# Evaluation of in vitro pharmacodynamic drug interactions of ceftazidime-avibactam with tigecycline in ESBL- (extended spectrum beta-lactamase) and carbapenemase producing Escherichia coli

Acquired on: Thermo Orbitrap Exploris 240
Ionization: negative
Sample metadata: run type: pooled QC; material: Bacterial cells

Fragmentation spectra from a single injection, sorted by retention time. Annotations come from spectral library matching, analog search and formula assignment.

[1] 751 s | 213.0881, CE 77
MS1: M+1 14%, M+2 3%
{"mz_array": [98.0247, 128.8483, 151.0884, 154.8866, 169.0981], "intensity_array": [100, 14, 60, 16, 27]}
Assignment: Peaks explained: 151.0884 C8H11N2O-, 98.0247 C4H4NO2-. Ion C9H13N2O4-, likely [M-H]- of C9H14N2O4; structure open. Class: Carboxylic acids and derivatives.
Chance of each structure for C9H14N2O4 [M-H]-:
- 5-amino-2-(2,5-dioxopyrrolidin-1-yl)pentanoic acid, NCCCC(C(=O)O)N1C(=O)CCC1=O, p=0.29
- 4-oxo-4-[(2-oxopiperidin-3-yl)amino]butanoic acid, O=C(O)CCC(=O)NC1CCCNC1=O, p=0.16
- 5-amino-2-[[(E)-4-oxobut-2-enoyl]amino]pentanoic acid, NCCCC(NC(=O)C=CC=O)C(=O)O, p=0.05
- something else, p=0.50

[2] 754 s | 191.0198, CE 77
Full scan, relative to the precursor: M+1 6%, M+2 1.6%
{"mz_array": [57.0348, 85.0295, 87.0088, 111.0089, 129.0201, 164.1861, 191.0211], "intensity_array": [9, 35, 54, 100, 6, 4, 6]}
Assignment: Citric acid, C6H8O7, [M-H]-, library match (level 2). SMILES O=C(O)CC(O)(CC(=O)O)C(=O)O. Compound class: Organic acids and derivatives > Carboxylic acids and derivatives.

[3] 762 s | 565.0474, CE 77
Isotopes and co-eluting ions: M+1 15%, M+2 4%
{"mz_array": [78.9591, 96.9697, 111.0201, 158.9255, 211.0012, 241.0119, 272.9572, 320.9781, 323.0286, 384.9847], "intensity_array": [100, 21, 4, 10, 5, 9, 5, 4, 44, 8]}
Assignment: Characteristic ions: 78.9591 metaphosphate. [M-H]- of Uridine diphosphate glucose (C15H24N2O17P2); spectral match. O=c1ccn(C2OC(COP(=O)(O)OP(=O)(O)OC3OC(CO)C(O)C(O)C3O)C(O)C2O)c(=O)[nH]1 Stereochemistry is not determined. Belongs to Pyrimidine nucleotides.

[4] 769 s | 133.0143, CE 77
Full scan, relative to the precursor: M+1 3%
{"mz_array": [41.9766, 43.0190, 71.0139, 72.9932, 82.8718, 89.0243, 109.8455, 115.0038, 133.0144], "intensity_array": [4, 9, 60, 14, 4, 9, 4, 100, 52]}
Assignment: Assigned ions: 115.0038 C4H3O4-, 71.0139 C3H3O2-. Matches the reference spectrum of Malic acid. Formula C4H6O5, ion [M-H]-, structure O=C(O)CC(O)C(=O)O. Isomers are not excluded. Class: Organic acids and derivatives / Hydroxy acids and derivatives.

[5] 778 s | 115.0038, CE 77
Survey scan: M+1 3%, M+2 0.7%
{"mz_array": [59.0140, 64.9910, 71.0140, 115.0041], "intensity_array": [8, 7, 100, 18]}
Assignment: Fragment formulas: 71.0140 C3H3O2-, 59.0140 C2H3O2-. Ion formula C4H3O4-; adduct and structure open. May be an in-source fragment.

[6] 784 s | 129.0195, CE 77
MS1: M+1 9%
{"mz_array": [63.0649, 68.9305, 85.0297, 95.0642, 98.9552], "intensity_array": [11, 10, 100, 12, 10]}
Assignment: Ion C5H5O4-, likely [M-H]- of C5H6O4; structure open.
Chance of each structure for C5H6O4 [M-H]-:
- Itaconic acid, C=C(CC(=O)O)C(=O)O, p=0.30
- Citraconic acid, CC(=CC(=O)O)C(=O)O, p=0.10
- something else, p=0.60

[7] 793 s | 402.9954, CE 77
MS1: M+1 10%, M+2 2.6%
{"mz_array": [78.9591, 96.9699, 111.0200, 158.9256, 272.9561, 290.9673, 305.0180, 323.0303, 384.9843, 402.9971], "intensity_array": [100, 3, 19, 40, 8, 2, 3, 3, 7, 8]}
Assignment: Assigned ions: 111.0200 C4H3N2O2-, 78.9591 O3P-. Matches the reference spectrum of Uridine 5'-diphosphate. Formula C9H14N2O12P2, ion [M-H]-, structure O=c1ccn(C2OC(COP(=O)(O)OP(=O)(O)O)C(O)C2O)c(=O)[nH]1. Class: Pyrimidine nucleotides.

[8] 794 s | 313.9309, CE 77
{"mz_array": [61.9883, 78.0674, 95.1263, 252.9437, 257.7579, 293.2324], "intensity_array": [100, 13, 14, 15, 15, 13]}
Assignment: Not annotated.

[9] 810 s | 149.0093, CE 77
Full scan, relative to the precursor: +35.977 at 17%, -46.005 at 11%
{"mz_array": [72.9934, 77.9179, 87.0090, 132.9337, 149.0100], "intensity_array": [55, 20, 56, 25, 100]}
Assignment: Ion formula C4H5O6-; adduct and structure open. Class: Organooxygen compounds.

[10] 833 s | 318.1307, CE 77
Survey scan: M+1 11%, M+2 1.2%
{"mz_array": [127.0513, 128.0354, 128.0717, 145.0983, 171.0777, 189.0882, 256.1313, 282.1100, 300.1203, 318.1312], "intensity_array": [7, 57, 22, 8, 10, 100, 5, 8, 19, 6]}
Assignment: Ion formula C12H20N3O7-; adduct and structure open. Class: Carboxylic acids and derivatives.

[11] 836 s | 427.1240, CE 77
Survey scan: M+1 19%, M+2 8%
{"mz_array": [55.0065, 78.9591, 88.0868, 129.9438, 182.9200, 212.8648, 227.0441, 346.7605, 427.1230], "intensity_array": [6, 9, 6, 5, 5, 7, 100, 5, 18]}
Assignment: No confident match or formula.

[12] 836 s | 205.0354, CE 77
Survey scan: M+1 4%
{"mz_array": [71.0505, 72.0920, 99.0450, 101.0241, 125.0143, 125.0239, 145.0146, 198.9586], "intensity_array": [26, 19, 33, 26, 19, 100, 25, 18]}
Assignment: Assigned ions: 125.0239 C6H5O3-, 101.0241 C4H5O3-, 99.0450 C5H7O2-, 71.0505 C4H7O-. Ion formula C7H9O7-; adduct and structure open. Class: Carboxylic acids and derivatives.
